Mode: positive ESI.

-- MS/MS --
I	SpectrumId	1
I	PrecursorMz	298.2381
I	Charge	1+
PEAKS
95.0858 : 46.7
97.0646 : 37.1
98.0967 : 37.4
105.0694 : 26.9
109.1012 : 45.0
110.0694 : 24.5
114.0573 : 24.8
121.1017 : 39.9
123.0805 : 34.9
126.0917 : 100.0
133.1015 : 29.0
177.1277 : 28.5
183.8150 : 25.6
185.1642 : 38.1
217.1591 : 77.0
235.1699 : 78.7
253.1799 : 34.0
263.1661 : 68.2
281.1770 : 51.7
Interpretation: Ion formula C17H32NO3+; adduct and structure open. (p = 0.99). Retention 9.0 min.
Annotated peaks: 95.0858 = C7H11+; 97.0646 = C6H9O+; 98.0967 = C6H12N+; 105.0694 = C8H9+; 109.1012 = C8H13+; 121.1017 = C9H13+; 123.0805 = C8H11O+; 126.0917 = C7H12NO+; 133.1015 = C10H13+; 217.1591 = C15H21O+ loss of C2H11NO2; 235.1699 = C15H23O2+ loss of C2H9NO; 253.1799 = C15H25O3+ loss of C2H7N

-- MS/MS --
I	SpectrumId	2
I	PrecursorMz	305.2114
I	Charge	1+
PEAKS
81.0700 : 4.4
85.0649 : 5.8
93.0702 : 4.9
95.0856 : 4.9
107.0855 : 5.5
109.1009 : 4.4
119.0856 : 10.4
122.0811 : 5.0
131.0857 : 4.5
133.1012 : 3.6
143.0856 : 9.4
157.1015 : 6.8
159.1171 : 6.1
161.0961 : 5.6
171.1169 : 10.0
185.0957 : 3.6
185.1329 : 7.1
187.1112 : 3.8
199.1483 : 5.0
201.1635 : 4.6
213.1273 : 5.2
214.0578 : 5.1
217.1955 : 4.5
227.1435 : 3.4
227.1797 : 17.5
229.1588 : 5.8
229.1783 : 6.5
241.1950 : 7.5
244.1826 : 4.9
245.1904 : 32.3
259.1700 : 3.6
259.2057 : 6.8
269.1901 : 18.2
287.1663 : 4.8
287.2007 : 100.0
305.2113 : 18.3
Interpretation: Likely formula C19H28O3 ([M+H]+, ion C19H29O3+). (p = 0.78). Retention 9.0 min.
Annotated peaks: 81.0700 = C6H9+; 85.0649 = C5H9O+; 93.0702 = C7H9+; 95.0856 = C7H11+; 107.0855 = C8H11+; 109.1009 = C8H13+; 119.0856 = C9H11+; 131.0857 = C10H11+; 143.0856 = C11H11+; 157.1015 = C12H13+; 159.1171 = C12H15+; 161.0961 = C11H13O+; 171.1169 = C13H15+; 185.1329 = C14H17+; 199.1483 = C15H19+; 201.1635 = C15H21+; 217.1955 = C16H25+ loss of C3H4O3; 227.1797 = C17H23+ loss of C2H6O3; 229.1588 = C16H21O+ loss of C3H8O2; 241.1950 = C18H25+ loss of CH2O2 + H2O; 245.1904 = C17H25O+ loss of C2H4O2; 259.2057 = C18H27O+ loss of CH2O2; 269.1901 = C19H25O+ loss of 2 H2O; 287.2007 = C19H27O2+ loss of H2O; 305.2113 = C19H29O3+ precursor

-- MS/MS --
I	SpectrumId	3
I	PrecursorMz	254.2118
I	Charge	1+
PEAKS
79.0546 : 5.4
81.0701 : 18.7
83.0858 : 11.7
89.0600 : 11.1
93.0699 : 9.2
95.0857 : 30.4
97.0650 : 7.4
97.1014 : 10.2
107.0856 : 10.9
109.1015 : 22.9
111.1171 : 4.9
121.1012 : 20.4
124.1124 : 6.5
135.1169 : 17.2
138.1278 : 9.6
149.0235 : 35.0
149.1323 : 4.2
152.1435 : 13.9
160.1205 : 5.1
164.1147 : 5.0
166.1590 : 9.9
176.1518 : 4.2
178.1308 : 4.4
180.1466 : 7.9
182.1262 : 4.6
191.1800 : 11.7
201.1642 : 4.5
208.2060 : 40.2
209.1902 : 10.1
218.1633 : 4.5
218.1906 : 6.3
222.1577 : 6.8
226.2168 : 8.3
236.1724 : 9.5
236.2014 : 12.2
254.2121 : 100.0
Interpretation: Ion formula C15H28NO2+; adduct and structure open. (p = 0.99). Retention 8.9 min.
Annotated peaks: 79.0546 = C6H7+; 81.0701 = C6H9+; 83.0858 = C6H11+; 93.0699 = C7H9+; 95.0857 = C7H11+; 97.0650 = C6H9O+; 97.1014 = C7H13+; 107.0856 = C8H11+; 109.1015 = C8H13+; 111.1171 = C8H15+; 121.1012 = C9H13+; 124.1124 = C8H14N+; 135.1169 = C10H15+; 138.1278 = C9H16N+; 149.1323 = C11H17+; 152.1435 = C10H18N+; 166.1590 = C11H20N+ loss of C4H8O2; 191.1800 = C14H23+ loss of CH5NO2; 201.1642 = C15H21+ loss of 2 H2O + NH3; 208.2060 = C14H26N+ loss of CH2O2; 209.1902 = C14H25O+ loss of CH3NO; 218.1906 = C15H24N+ loss of 2 H2O; 226.2168 = C14H28NO+ loss of CO; 236.2014 = C15H26NO+ loss of H2O; 254.2121 = C15H28NO2+ precursor

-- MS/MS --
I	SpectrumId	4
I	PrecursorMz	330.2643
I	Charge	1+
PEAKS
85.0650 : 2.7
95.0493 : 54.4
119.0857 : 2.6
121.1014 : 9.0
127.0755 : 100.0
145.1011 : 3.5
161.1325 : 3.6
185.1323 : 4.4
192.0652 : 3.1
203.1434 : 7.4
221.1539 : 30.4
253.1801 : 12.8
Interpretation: Likely formula C18H32O4 ([M+NH4]+, ion C18H36NO4+). (p = 0.90). Retention 9.0 min.
Annotated peaks: 95.0493 = C6H7O+; 121.1014 = C9H13+; 127.0755 = C7H11O2+; 253.1801 = C15H25O3+ loss of C3H11NO

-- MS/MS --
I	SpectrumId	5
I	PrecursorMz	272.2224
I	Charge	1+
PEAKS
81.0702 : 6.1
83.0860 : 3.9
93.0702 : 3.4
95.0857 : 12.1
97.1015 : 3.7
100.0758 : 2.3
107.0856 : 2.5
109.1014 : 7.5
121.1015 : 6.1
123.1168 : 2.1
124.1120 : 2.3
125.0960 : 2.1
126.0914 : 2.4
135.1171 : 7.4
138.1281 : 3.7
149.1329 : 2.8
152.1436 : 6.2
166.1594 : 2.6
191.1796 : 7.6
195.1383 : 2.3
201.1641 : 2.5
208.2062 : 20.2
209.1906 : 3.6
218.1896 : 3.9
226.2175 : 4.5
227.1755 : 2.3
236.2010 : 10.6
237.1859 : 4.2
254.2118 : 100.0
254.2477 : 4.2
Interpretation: Likely formula C15H29NO3 ([M+H]+, ion C15H30NO3+). (p = 0.98). Retention 8.9 min.
Annotated peaks: 81.0702 = C6H9+; 95.0857 = C7H11+; 109.1014 = C8H13+; 121.1015 = C9H13+; 135.1171 = C10H15+; 152.1436 = C10H18N+; 191.1796 = C14H23+ loss of CH7NO3; 208.2062 = C14H26N+ loss of CH2O2 + H2O; 226.2175 = C14H28NO+ loss of CH2O2; 236.2010 = C15H26NO+ loss of 2 H2O; 237.1859 = C15H25O2+ loss of H2O + NH3; 254.2118 = C15H28NO2+ loss of H2O
Candidates for C15H29NO3 [M+H]+, with the chance of each: 15-amino-15-oxopentadecanoic acid, NC(=O)CCCCCCCCCCCCCC(=O)O (in silico) (0.16); none of these (0.84)

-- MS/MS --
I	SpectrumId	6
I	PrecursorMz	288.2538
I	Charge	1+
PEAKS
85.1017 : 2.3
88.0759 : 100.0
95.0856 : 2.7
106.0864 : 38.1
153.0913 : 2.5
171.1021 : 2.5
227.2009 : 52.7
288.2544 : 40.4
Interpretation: Lauryl diethanolamide, C16H33NO3, [M+H]+, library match (level 2). SMILES CCCCCCCCCCCC(=O)N(CCO)CCO The spectrum does not place double bonds or branches. Compound class: Lipids and lipid-like molecules / Fatty Acyls. Retention 8.9 min.
Annotated peaks: 85.1017 = C6H13+; 88.0759 = C4H10NO+; 95.0856 = C7H11+; 106.0864 = C4H12NO2+; 227.2009 = C14H27O2+ loss of C2H7NO; 288.2544 = C16H34NO3+ precursor

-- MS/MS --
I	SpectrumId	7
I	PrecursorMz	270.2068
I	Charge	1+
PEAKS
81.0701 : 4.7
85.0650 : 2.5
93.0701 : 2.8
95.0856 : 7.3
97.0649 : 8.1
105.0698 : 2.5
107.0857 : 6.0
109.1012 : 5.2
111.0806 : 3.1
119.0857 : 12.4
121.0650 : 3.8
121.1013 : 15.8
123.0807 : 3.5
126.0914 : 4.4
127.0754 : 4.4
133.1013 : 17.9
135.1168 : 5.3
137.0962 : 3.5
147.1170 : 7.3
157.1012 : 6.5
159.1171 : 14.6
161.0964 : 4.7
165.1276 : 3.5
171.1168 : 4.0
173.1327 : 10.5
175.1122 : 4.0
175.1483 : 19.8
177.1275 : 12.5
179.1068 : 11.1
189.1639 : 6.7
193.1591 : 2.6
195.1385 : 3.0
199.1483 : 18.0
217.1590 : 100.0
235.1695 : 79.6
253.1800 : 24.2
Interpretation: Likely formula C15H24O3 ([M+NH4]+, ion C15H28NO3+). (p = 1.00). Retention 9.0 min.
Annotated peaks: 81.0701 = C6H9+; 95.0856 = C7H11+; 97.0649 = C6H9O+; 107.0857 = C8H11+; 109.1012 = C8H13+; 119.0857 = C9H11+; 121.1013 = C9H13+; 127.0754 = C7H11O2+; 133.1013 = C10H13+; 135.1168 = C10H15+; 147.1170 = C11H15+; 157.1012 = C12H13+; 159.1171 = C12H15+; 171.1168 = C13H15+ loss of C2H13NO3; 173.1327 = C13H17+ loss of C2H11NO3; 175.1483 = C13H19+ loss of C2H9NO3; 177.1275 = C12H17O+ loss of C3H11NO2; 189.1639 = C14H21+ loss of CH7NO3; 199.1483 = C15H19+ loss of H9NO3; 217.1590 = C15H21O+ loss of 2 H2O + NH3; 235.1695 = C15H23O2+ loss of H2O + NH3; 253.1800 = C15H25O3+ loss of NH3

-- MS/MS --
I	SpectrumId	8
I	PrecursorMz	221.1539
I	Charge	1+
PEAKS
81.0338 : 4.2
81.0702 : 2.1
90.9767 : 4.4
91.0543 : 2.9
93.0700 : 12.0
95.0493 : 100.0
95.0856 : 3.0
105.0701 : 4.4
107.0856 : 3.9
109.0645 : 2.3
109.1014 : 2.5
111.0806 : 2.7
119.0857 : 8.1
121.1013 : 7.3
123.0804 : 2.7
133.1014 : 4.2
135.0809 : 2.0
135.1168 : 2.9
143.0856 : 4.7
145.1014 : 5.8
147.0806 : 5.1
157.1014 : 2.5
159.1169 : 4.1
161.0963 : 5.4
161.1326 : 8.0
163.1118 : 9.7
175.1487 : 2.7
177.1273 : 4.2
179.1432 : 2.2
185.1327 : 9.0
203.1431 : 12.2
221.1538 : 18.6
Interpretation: Ion formula C14H21O2+; adduct and structure open. (p = 1.00). Retention 9.0 min.
Annotated peaks: 81.0338 = C5H5O+; 93.0700 = C7H9+; 95.0493 = C6H7O+; 105.0701 = C8H9+; 119.0857 = C9H11+; 121.1013 = C9H13+; 133.1014 = C10H13+ loss of C4H8O2; 143.0856 = C11H11+ loss of C3H10O2; 145.1014 = C11H13+ loss of C3H8O2; 147.0806 = C10H11O+ loss of C4H10O; 159.1169 = C12H15+ loss of C2H6O2; 161.0963 = C11H13O+ loss of C3H8O; 161.1326 = C12H17+ loss of C2H4O2; 163.1118 = C11H15O+ loss of C3H6O; 177.1273 = C12H17O+ loss of C2H4O; 185.1327 = C14H17+ loss of 2 H2O; 203.1431 = C14H19O+ loss of H2O; 221.1538 = C14H21O2+ precursor

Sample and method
Source given for the study: environmental samples
Instrument: Q Exactive
Material: reef water dissolved organic matter
Setting: coral reef
Study: Moorea2021 Diel PearlJam Recharge
Keywords: Coral reefs, DOM
Accession: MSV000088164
